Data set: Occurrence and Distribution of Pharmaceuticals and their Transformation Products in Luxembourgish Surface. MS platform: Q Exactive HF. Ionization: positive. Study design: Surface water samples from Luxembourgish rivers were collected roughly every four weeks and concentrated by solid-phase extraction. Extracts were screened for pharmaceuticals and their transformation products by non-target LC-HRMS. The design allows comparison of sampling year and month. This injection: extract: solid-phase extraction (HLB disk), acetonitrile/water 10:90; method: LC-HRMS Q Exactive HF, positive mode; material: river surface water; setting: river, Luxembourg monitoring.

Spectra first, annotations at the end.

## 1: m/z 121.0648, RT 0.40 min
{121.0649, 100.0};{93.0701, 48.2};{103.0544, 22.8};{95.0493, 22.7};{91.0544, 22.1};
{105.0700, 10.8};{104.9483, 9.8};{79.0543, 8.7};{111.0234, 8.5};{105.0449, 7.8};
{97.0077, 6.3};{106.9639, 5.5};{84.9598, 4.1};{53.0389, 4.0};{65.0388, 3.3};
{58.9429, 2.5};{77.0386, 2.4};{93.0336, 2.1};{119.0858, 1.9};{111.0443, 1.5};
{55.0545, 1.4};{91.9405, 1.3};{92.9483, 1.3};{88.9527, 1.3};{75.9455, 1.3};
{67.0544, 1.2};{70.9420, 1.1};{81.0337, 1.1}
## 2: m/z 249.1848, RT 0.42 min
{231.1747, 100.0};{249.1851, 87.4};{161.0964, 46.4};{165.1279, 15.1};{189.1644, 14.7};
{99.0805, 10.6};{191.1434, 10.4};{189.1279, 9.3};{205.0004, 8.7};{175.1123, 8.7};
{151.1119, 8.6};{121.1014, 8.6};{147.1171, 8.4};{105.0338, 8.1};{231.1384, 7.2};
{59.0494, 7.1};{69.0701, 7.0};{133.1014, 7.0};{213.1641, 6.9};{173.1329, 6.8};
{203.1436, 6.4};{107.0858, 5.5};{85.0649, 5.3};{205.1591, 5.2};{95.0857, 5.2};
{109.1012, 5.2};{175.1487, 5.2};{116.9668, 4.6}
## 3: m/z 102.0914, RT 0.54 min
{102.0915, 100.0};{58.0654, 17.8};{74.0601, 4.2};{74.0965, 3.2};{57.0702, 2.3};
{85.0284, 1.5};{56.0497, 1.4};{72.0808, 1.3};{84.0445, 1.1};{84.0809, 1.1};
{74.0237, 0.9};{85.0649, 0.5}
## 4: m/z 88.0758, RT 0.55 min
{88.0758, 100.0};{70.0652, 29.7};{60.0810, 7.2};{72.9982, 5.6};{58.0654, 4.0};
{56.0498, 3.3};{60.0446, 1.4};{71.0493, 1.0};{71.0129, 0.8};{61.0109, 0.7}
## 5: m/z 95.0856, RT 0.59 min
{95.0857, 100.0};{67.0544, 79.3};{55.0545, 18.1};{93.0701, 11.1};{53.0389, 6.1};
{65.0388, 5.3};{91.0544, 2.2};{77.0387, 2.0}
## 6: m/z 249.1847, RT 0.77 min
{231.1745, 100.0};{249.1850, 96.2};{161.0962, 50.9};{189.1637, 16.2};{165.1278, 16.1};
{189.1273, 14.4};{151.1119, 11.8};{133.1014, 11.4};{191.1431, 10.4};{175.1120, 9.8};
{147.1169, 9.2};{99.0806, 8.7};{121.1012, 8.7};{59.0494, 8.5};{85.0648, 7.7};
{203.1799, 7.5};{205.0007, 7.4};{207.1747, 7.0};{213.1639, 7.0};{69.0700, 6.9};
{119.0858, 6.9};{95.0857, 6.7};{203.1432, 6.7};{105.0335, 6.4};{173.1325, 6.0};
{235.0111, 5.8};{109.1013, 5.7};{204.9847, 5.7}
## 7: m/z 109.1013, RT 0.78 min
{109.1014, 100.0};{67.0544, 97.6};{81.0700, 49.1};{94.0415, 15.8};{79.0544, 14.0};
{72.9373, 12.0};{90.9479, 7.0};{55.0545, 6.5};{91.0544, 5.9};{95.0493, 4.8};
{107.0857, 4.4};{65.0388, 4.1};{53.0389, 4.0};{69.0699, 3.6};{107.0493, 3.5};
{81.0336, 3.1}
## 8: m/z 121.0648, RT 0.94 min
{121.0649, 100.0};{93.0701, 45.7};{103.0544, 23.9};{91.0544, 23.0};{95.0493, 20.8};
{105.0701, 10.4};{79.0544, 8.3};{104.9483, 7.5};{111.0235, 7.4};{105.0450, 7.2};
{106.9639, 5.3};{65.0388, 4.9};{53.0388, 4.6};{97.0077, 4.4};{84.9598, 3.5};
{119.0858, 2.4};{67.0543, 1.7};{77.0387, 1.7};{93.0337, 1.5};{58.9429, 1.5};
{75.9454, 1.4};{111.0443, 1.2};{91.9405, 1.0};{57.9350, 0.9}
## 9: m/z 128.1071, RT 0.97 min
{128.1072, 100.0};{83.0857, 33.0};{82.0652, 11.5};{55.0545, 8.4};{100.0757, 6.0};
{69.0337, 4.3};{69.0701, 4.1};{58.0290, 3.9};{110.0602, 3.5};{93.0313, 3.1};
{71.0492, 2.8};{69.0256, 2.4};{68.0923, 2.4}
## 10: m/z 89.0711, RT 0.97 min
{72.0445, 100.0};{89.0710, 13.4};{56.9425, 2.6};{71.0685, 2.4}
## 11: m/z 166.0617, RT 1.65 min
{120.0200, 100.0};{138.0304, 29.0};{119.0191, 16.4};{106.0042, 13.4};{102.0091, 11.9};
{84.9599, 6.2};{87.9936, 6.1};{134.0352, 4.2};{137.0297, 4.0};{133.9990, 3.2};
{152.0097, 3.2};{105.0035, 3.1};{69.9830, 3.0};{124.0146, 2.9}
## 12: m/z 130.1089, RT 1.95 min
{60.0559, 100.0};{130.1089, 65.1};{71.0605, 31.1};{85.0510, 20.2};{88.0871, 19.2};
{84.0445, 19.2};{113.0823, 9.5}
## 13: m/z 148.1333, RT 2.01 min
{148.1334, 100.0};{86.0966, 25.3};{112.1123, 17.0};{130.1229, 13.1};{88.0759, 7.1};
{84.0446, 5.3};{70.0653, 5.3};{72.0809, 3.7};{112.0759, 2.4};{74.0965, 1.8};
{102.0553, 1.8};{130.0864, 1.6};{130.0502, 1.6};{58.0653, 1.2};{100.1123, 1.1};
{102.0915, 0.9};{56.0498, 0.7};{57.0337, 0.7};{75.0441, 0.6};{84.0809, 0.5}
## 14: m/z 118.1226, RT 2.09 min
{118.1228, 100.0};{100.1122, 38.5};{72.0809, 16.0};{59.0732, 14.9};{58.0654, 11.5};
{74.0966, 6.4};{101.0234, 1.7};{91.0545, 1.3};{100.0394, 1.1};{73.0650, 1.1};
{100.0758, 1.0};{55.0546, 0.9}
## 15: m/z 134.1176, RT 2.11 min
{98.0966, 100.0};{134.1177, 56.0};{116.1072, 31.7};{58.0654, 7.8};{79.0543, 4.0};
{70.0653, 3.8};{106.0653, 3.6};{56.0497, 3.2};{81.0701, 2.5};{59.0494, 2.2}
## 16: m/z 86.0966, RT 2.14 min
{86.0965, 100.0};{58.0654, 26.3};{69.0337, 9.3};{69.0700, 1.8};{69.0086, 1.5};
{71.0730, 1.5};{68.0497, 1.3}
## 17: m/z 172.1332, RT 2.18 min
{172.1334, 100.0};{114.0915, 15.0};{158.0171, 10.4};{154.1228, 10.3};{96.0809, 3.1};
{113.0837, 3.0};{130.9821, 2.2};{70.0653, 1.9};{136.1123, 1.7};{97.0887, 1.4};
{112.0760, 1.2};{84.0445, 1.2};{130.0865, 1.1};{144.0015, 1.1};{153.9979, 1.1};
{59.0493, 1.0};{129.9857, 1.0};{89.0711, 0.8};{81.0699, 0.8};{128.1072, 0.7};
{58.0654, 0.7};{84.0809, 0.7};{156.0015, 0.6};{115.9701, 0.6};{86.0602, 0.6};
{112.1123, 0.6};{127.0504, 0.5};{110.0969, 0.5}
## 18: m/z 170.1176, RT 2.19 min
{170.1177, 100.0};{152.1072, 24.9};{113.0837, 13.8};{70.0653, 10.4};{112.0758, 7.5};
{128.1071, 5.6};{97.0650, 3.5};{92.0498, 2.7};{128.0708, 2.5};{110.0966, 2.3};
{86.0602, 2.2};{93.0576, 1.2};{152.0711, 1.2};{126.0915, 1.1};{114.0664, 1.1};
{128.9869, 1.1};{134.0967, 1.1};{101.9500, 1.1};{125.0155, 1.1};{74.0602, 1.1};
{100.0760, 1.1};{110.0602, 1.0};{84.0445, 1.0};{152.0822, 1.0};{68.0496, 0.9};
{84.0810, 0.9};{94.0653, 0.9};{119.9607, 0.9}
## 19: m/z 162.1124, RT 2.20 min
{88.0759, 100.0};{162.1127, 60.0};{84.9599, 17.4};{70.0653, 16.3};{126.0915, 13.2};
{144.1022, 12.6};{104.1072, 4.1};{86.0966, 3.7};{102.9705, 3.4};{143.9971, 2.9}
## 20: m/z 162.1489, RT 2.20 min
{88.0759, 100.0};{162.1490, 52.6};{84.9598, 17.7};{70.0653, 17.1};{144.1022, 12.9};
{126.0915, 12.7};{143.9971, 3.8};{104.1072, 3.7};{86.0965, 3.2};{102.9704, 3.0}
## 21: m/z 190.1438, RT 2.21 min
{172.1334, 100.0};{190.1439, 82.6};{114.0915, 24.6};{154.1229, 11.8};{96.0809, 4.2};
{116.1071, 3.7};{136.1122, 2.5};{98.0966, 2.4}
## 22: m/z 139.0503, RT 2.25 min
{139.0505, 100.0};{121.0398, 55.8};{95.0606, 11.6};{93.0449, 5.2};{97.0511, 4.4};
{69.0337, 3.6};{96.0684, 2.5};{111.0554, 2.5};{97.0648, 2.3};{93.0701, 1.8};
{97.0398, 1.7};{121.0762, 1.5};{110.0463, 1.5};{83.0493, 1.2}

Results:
1 (121.0648): Composition C8H9O+; not identified further.
Peaks:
  53.0389 C4H5+
  65.0388 C5H5+
  77.0386 C6H5+
  79.0543 C6H7+
  91.0544 C7H7+
  93.0336 C6H5O+
  93.0701 C7H9+
  95.0493 C6H7O+
  103.0544 C8H7+
  121.0649 precursor
2 (249.1848): Ion C16H25O2+, likely [M+H]+ of C16H24O2; structure open. Confidence 0.79.
Peaks:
  59.0494 C3H7O+
  69.0701 C5H9+
  85.0649 C5H9O+
  95.0857 C7H11+
  99.0805 C6H11O+
  105.0338 C7H5O+
  107.0858 C8H11+
  109.1012 C8H13+
  121.1014 C9H13+
  133.1014 C10H13+
  147.1171 C11H15+
  151.1119 C10H15O+
  161.0964 C11H13O+
  165.1279 C11H17O+
  173.1329 C13H17+
  175.1123 C12H15O+
  175.1487 C13H19+
  189.1279 C13H17O+
  189.1644 C14H21+
  191.1434 C13H19O+
  203.1436 C14H19O+
  205.1591 C14H21O+
  213.1641 C16H21+
  231.1747 C16H23O+
  249.1851 precursor
3 (102.0914): Composition C5H12NO+; not identified further. Confidence 1.00.
Peaks:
  56.0497 C3H6N+
  57.0702 C4H9+
  58.0654 C3H8N+
  72.0808 C4H10N+
  74.0601 C3H8NO+
  74.0965 C4H12N+
  84.0809 C5H10N+
  102.0915 precursor
4 (88.0758): Ion C4H10NO+, likely [M+H]+ of C4H9NO; structure open. Confidence 0.91.
Peaks:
  56.0498 C3H6N+
  58.0654 C3H8N+
  60.0446 C2H6NO+
  60.0810 C3H10N+
  70.0652 C4H8N+
  88.0758 precursor
Structure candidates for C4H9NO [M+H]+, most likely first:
  3-iminobutan-2-ol, CC(=N)C(C)O, p=0.06
  4-iminobutan-2-ol, CC(O)CC=N, p=0.06
  4-iminobutan-1-ol, N=CCCCO, p=0.05
  not listed, p=0.83
5 (95.0856): Composition C7H11+; not identified further. Confidence 1.00.
Peaks:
  53.0389 C4H5+
  55.0545 C4H7+
  65.0388 C5H5+
  67.0544 C5H7+
  95.0857 precursor
6 (249.1847): Ion C16H25O2+, likely [M+H]+ of C16H24O2; structure open.
Peaks:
  59.0494 C3H7O+
  69.0700 C5H9+
  85.0648 C5H9O+
  95.0857 C7H11+
  99.0806 C6H11O+
  105.0335 C7H5O+
  109.1013 C8H13+
  119.0858 C9H11+
  121.1012 C9H13+
  133.1014 C10H13+
  147.1169 C11H15+
  151.1119 C10H15O+
  161.0962 C11H13O+
  165.1278 C11H17O+
  173.1325 C13H17+
  175.1120 C12H15O+
  189.1273 C13H17O+
  189.1637 C14H21+
  191.1431 C13H19O+
  203.1432 C14H19O+
  203.1799 C15H23+
  207.1747 C14H23O+
  213.1639 C16H21+
  231.1745 C16H23O+
  249.1850 precursor
7 (109.1013): Composition C8H13+; not identified further. Confidence 1.00.
Peaks:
  53.0389 C4H5+
  55.0545 C4H7+
  65.0388 C5H5+
  67.0544 C5H7+
  79.0544 C6H7+
  81.0700 C6H9+
  109.1014 precursor
8 (121.0648): Composition C8H9O+; not identified further.
Peaks:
  53.0388 C4H5+
  65.0388 C5H5+
  79.0544 C6H7+
  91.0544 C7H7+
  93.0701 C7H9+
  95.0493 C6H7O+
  103.0544 C8H7+
  121.0649 precursor
9 (128.1071): Composition C7H14NO+; not identified further. Confidence 1.00.
Peaks:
  55.0545 C4H7+
  58.0290 C2H4NO+
  69.0337 C4H5O+
  69.0701 C5H9+
  71.0492 C4H7O+
  82.0652 C5H8N+
  83.0857 C6H11+
  100.0757 C5H10NO+
  128.1072 precursor
Structure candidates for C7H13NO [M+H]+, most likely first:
  N-Cyclohexylformamide, O=CNC1CCCCC1, p=0.21
  not listed, p=0.79
10 (89.0711): Composition C3H9N2O+; not identified further. May be an in-source fragment. Confidence 1.00.
Peaks:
  72.0445 C3H6NO+
  89.0710 precursor
11 (166.0617): Ion C7H8N3O2+, likely [M+H]+ of C7H7N3O2; structure open.
Peaks:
  106.0042 C4N3O+
  134.0352 C6H4N3O+
  138.0304 C5H4N3O2+
12 (130.1089): Ion C4H12N5+, likely [M+H]+ of C4H11N5; structure open. Confidence 0.98.
Peaks:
  71.0605 C3H7N2+
  88.0871 C3H10N3+
  113.0823 C4H9N4+
  130.1089 precursor
13 (148.1333): Ion C7H18NO2+, likely [M+H]+ of C7H17NO2; structure open. Likely class: Organonitrogen compounds. Confidence 0.99.
Peaks:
  58.0653 C3H8N+
  70.0653 C4H8N+
  72.0809 C4H10N+
  74.0965 C4H12N+
  86.0966 C5H12N+
  88.0759 C4H10NO+
  100.1123 C6H14N+
  112.1123 C7H14N+
  130.1229 C7H16NO+
  148.1334 precursor
Structure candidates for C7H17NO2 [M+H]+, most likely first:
  3-[methyl(propyl)amino]propane-1,2-diol, CCCN(C)CC(O)CO, p=0.45
  not listed, p=0.55
14 (118.1226): Ion C6H16NO+, likely [M+H]+ of C6H15NO; structure open.
Peaks:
  58.0654 C3H8N+
  72.0809 C4H10N+
  74.0966 C4H12N+
  100.1122 C6H14N+
  118.1228 precursor
Structure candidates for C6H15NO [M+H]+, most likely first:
  N,N-Diethylethanolamine, CCN(CC)CCO, p=0.45
  not listed, p=0.55
15 (134.1176): C6H15NO2, seen as [M+H]+. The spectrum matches Diisopropanolamine, CC(O)CNCC(C)O (MSI level 2).
Peaks:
  56.0497 C3H6N+
  58.0654 C3H8N+
  59.0494 C3H7O+
  70.0653 C4H8N+
  81.0701 C6H9+
  98.0966 C6H12N+
  116.1072 C6H14NO+
  134.1177 precursor
16 (86.0966): Composition C5H12N+; not identified further. May be an in-source fragment.
Peaks:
  58.0654 C3H8N+
  69.0700 C5H9+
  86.0965 precursor
17 (172.1332): Composition C9H18NO2+; not identified further.
Peaks:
  58.0654 C3H8N+
  59.0493 C3H7O+
  70.0653 C4H8N+
  81.0699 C6H9+
  84.0445 C4H6NO+
  84.0809 C5H10N+
  86.0602 C4H8NO+
  96.0809 C6H10N+
  112.0760 C6H10NO+
  112.1123 C7H14N+
  114.0915 C6H12NO+
  128.1072 C7H14NO+
  130.0865 C6H12NO2+
  136.1123 C9H14N+
  154.1228 C9H16NO+
  172.1334 precursor
18 (170.1176): Ion C9H16NO2+, likely [M+H]+ of C9H15NO2; structure open. Confidence 0.85.
Peaks:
  70.0653 C4H8N+
  74.0602 C3H8NO+
  84.0445 C4H6NO+
  86.0602 C4H8NO+
  92.0498 C6H6N+
  97.0650 C6H9O+
  100.0760 C5H10NO+
  110.0602 C6H8NO+
  110.0966 C7H12N+
  112.0758 C6H10NO+
  126.0915 C7H12NO+
  128.0708 C6H10NO2+
  128.1071 C7H14NO+
  134.0967 C9H12N+
  152.1072 C9H14NO+
  170.1177 precursor
19 (162.1124): Composition C7H16NO3+; not identified further.
Peaks:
  70.0653 C4H8N+
  88.0759 C4H10NO+
  104.1072 C5H14NO+
  126.0915 C7H12NO+
  144.1022 C7H14NO2+
  162.1127 precursor
20 (162.1489): Composition C8H20NO2+; not identified further.
Peaks:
  70.0653 C4H8N+
  88.0759 C4H10NO+
  162.1490 precursor
21 (190.1438): Ion C9H20NO3+, likely [M+H]+ of C9H19NO3; structure open.
Peaks:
  96.0809 C6H10N+
  114.0915 C6H12NO+
  154.1229 C9H16NO+
  172.1334 C9H18NO2+
  190.1439 precursor
22 (139.0503): Level 3: C6H6N2O2 | [M+H]+ | Urocanic acid or isomer | n1c[nH]c(C=CC(=O)O)c1.
Peaks:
  93.0449 C5H5N2+
  95.0606 C5H7N2+
  97.0398 C4H5N2O+
  121.0398 C6H5N2O+
  139.0505 precursor
